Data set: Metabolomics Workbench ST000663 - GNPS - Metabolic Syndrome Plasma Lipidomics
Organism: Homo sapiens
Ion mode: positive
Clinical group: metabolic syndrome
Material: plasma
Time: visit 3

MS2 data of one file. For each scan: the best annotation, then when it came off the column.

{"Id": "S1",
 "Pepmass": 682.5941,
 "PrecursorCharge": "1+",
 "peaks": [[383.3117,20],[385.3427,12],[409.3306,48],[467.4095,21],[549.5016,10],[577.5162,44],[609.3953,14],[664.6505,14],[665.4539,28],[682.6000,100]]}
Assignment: Lipid: TG 38:1 (C41H76O6, [M+NH4]+). Retention time: 8.90 min.
Fragment ions: 409.3306 C25H45O4+; 467.4095 C29H55O4+; 549.5016 C39H65O+; 577.5162 C37H69O4+; 682.6000 precursor

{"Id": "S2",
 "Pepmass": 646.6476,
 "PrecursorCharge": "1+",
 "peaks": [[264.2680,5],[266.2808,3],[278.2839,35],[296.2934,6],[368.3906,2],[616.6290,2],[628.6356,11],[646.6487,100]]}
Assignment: The ion is C43H84NO2+. Retention time: 9.06 min.
Fragment ions: 264.2680 C18H34N+; 278.2839 C19H36N+; 296.2934 C19H38NO+; 368.3906 C24H50NO+; 628.6356 C43H82NO+ loss of H2O; 646.6487 precursor

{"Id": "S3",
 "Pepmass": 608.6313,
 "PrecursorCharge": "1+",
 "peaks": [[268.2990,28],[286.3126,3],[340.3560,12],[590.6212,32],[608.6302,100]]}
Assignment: Likely formula C40H81NO2 ([M+H]+, ion C40H82NO2+). Likely class: Fatty Acyls. Retention time: 8.97 min.
Fragment ions: 268.2990 C18H38N+; 286.3126 C18H40NO+; 340.3560 C22H46NO+; 590.6212 C40H80NO+ loss of H2O; 608.6302 precursor
Ranked candidates for C40H81NO2 [M+H]+: N-[(2S,3R)-3-hydroxyoctadecan-2-yl]docosanamide, CCCCCCCCCCCCCCCCCCCCCC(=O)NC(C)C(O)CCCCCCCCCCCCCCC (0.30); CCCCCCCCCCCCCCCCCCCCCC(=O)NC(CO)CCCCCCCCCCCCCCCC (in silico) (0.05); not listed (0.65)

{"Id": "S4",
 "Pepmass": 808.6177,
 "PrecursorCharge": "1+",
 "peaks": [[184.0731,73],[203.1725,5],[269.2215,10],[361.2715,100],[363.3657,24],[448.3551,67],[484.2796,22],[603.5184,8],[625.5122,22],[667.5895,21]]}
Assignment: The ion is C47H87NO7P+. Retention time: 8.35 min.
Fragment ions: 184.0731 C5H15NO4P+; 361.2715 C23H37O3+; 448.3551 C24H51NO4P+; 484.2796 C25H43NO6P+

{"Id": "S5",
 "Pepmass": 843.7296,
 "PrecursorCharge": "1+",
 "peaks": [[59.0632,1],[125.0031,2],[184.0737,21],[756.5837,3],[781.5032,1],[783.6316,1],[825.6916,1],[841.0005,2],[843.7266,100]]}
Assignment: SM 44:1;O2, C49H99N2O6P, [M+H]+; sphingomyelin by its class-specific fragments. Retention time: 8.79 min.
Fragment ions: 184.0737 C5H15NO4P+; 843.7266 precursor

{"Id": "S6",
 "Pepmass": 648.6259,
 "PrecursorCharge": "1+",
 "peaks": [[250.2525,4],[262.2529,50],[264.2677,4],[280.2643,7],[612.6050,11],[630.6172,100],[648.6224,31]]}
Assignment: The ion is C42H82NO3+. Retention time: 8.65 min.
Fragment ions: 250.2525 C17H32N+; 262.2529 C18H32N+; 264.2677 C18H34N+; 280.2643 C18H34NO+; 612.6050 C42H78NO+ loss of 2 H2O; 630.6172 C42H80NO2+ loss of H2O; 648.6224 precursor

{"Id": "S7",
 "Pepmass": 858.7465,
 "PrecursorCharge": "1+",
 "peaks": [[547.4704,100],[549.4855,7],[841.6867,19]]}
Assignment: Likely formula C54H96O6 ([M+NH4]+, ion C54H100NO6+). Retention time: 9.46 min.
Fragment ions: 547.4704 C35H63O4+; 549.4855 C35H65O4+

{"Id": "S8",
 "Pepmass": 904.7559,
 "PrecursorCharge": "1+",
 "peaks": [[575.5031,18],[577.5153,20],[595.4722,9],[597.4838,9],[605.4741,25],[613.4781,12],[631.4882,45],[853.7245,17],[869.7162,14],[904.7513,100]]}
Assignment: Precursor ion composition C55H102NO8+; no structure assigned. Retention time: 9.00 min.
Fragment ions: 575.5031 C37H67O4+; 577.5153 C37H69O4+; 605.4741 C37H65O6+; 904.7513 precursor

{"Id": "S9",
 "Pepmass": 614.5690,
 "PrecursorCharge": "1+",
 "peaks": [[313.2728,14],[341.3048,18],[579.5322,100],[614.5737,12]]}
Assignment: Likely formula C37H72O5 ([M+NH4]+, ion C37H76NO5+). Likely class: Glycerolipids. Retention time: 8.47 min.
Fragment ions: 313.2728 C19H37O3+; 341.3048 C21H41O3+; 579.5322 C37H71O4+ loss of H2O + NH3; 614.5737 precursor

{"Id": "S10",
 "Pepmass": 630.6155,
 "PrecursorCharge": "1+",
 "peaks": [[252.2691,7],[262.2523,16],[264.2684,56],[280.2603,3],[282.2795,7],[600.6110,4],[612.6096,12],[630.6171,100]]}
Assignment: The ion is C42H80NO2+. Retention time: 8.56 min.
Fragment ions: 252.2691 C17H34N+; 262.2523 C18H32N+; 264.2684 C18H34N+; 282.2795 C18H36NO+; 600.6110 C41H78NO+ loss of CH2O; 612.6096 C42H78NO+ loss of H2O; 630.6171 precursor

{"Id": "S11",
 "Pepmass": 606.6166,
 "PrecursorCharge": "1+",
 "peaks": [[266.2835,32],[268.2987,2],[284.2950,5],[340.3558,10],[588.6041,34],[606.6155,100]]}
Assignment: The ion is C40H80NO2+. Retention time: 8.59 min.
Fragment ions: 266.2835 C18H36N+; 268.2987 C18H38N+; 284.2950 C18H38NO+; 340.3558 C22H46NO+; 588.6041 C40H78NO+ loss of H2O; 606.6155 precursor

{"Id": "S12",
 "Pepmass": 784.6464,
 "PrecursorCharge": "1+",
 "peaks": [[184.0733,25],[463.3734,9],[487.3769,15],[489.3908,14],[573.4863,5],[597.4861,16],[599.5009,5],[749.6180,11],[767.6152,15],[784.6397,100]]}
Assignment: [M+NH4]+ of TG 46:6, C49H82O6 (rule-based lipid annotation). Sum composition; the individual chains are not resolved. Retention time: 8.99 min.
Fragment ions: 487.3769 C31H51O4+; 489.3908 C31H53O4+; 573.4863 C37H65O4+; 597.4861 C39H65O4+; 599.5009 C39H67O4+; 767.6152 C49H83O6+ loss of NH3; 784.6397 precursor

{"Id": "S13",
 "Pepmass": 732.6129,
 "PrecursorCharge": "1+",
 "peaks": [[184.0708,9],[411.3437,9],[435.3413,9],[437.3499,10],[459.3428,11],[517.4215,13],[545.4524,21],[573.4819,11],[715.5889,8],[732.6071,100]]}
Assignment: The ion is best explained as C45H82NO6+. Retention time: 8.87 min.
Fragment ions: 437.3499 C26H47NO4+•; 517.4215 C33H57O4+; 715.5889 C45H79O6+ loss of NH3; 732.6071 precursor

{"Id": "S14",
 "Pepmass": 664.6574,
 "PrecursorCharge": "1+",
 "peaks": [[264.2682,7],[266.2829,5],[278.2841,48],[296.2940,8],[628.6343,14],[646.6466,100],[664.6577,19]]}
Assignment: The ion is C43H86NO3+. Retention time: 9.06 min.
Fragment ions: 264.2682 C18H34N+; 266.2829 C18H36N+; 278.2841 C19H36N+; 296.2940 C19H38NO+; 646.6466 C43H84NO2+ loss of H2O; 664.6577 precursor

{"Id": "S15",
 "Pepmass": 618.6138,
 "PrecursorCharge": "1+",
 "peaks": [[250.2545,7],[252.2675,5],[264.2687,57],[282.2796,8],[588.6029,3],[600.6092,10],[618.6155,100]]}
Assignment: The ion is C41H80NO2+. Retention time: 8.72 min.
Fragment ions: 250.2545 C17H32N+; 252.2675 C17H34N+; 264.2687 C18H34N+; 282.2796 C18H36NO+; 600.6092 C41H78NO+ loss of H2O; 618.6155 precursor

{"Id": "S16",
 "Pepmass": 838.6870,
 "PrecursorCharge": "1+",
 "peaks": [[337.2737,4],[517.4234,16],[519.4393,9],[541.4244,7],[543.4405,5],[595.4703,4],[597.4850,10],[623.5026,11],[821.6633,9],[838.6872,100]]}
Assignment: triacylglycerol; TG 50:7; C53H88O6; [M+NH4]+. Retention time: 9.46 min.
Fragment ions: 337.2737 C21H37O3+; 517.4234 C33H57O4+; 519.4393 C33H59O4+; 541.4244 C35H57O4+; 543.4405 C35H59O4+; 595.4703 C39H63O4+; 597.4850 C39H65O4+; 623.5026 C41H67O4+; 821.6633 C53H89O6+ loss of NH3; 838.6872 precursor

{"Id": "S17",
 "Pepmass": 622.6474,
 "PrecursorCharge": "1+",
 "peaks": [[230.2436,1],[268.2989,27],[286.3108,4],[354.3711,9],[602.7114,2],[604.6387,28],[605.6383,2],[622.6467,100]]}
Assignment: Likely formula C41H83NO2 ([M+H]+, ion C41H84NO2+). Likely class: Fatty Acyls. Retention time: 9.19 min.
Fragment ions: 268.2989 C18H38N+; 286.3108 C18H40NO+; 354.3711 C23H48NO+; 604.6387 C41H82NO+ loss of H2O; 622.6467 precursor
Ranked candidates for C41H83NO2 [M+H]+: CCCCCCCCCCCCCCCCCCCCCCC(=O)NC(C)C(O)CCCCCCCCCCCCCCC (in silico) (0.19); not listed (0.81)

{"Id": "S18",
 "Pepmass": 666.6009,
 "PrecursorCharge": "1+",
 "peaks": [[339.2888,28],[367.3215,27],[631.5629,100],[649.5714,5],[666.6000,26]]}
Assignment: diacylglycerol; DG 18:1_20:1; C41H76O5; [M+NH4]+. Retention time: 8.56 min.
Fragment ions: 339.2888 C21H39O3+; 367.3215 C23H43O3+; 631.5629 C41H75O4+ loss of H2O + NH3; 666.6000 precursor

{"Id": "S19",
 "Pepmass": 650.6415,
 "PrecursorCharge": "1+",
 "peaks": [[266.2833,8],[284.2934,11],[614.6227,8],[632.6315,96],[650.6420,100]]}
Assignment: The ion is C42H84NO3+. Likely class: Sphingolipids. Retention time: 8.67 min.
Fragment ions: 266.2833 C18H36N+; 284.2934 C18H38NO+; 614.6227 C42H80NO+ loss of 2 H2O; 632.6315 C42H82NO2+ loss of H2O; 650.6420 precursor

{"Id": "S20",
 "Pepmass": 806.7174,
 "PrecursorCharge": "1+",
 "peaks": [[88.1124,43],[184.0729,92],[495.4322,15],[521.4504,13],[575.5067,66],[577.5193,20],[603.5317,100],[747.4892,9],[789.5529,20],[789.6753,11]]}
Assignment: The ion is best explained as C50H96NO6+. Retention time: 9.30 min.
Fragment ions: 88.1124 C5H14N+; 184.0729 C9H12O4+•; 575.5067 C37H67O4+; 577.5193 C37H69O4+; 603.5317 C39H71O4+

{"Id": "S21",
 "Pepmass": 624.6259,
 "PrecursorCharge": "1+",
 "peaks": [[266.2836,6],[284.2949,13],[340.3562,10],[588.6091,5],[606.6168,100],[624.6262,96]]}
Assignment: Lipid Cer 40:0;O2 (C40H81NO3, [M+H]+), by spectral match. Only the total of carbons and double bonds is known. Retention time: 8.64 min.
Fragment ions: 266.2836 C18H36N+; 284.2949 C18H38NO+; 340.3562 C22H46NO+; 588.6091 C40H78NO+ loss of 2 H2O; 606.6168 C40H80NO2+ loss of H2O; 624.6262 precursor

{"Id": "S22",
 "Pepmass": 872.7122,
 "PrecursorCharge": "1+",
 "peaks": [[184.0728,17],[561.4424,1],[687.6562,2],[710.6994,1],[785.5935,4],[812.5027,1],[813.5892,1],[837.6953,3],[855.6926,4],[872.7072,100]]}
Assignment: Fragments are those of a phosphatidylcholine. Mass fits PC 42:1, C50H98NO8P, as [M+H]+. Retention time: 8.82 min.
Fragment ions: 184.0728 C5H15NO4P+; 710.6994 C45H92NO4+; 837.6953 C50H96NO6P+•; 872.7072 precursor

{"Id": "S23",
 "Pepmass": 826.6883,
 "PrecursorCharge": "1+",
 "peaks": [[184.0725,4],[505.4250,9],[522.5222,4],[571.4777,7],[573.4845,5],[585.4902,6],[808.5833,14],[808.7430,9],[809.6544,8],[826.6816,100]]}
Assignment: Formula only (level 4): ion C52H92NO6+; adduct uncertain. Retention time: 9.54 min.
Fragment ions: 184.0725 C9H12O4+•; 505.4250 C32H57O4+; 522.5222 C34H68NO2+; 573.4845 C37H65O4+; 585.4902 C38H65O4+

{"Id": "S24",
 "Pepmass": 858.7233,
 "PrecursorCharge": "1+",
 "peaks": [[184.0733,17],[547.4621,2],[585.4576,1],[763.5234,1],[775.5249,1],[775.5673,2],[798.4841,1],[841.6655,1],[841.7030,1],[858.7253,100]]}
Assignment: Level 3: PC O-42:1 | C50H100NO7P | [M+H]+. Retention time: 9.17 min.
Fragment ions: 184.0733 C5H15NO4P+; 841.7030 C50H98O7P+ loss of NH3; 858.7253 precursor

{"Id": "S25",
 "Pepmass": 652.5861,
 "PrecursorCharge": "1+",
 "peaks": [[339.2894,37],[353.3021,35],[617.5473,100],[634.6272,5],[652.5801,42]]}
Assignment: [M+NH4]+ of DG 18:1_19:1, C40H74O5 (rule-based lipid annotation). Retention time: 8.34 min.
Fragment ions: 339.2894 C21H39O3+; 617.5473 C40H73O4+ loss of H2O + NH3; 652.5801 precursor

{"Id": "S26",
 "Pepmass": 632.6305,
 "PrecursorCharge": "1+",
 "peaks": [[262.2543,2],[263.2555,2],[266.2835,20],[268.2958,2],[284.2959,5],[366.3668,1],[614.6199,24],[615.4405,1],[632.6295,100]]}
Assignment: The ion is C42H82NO2+. Retention time: 8.65 min.
Fragment ions: 262.2543 C18H32N+; 266.2835 C18H36N+; 284.2959 C18H38NO+; 614.6199 C42H80NO+ loss of H2O; 632.6295 precursor
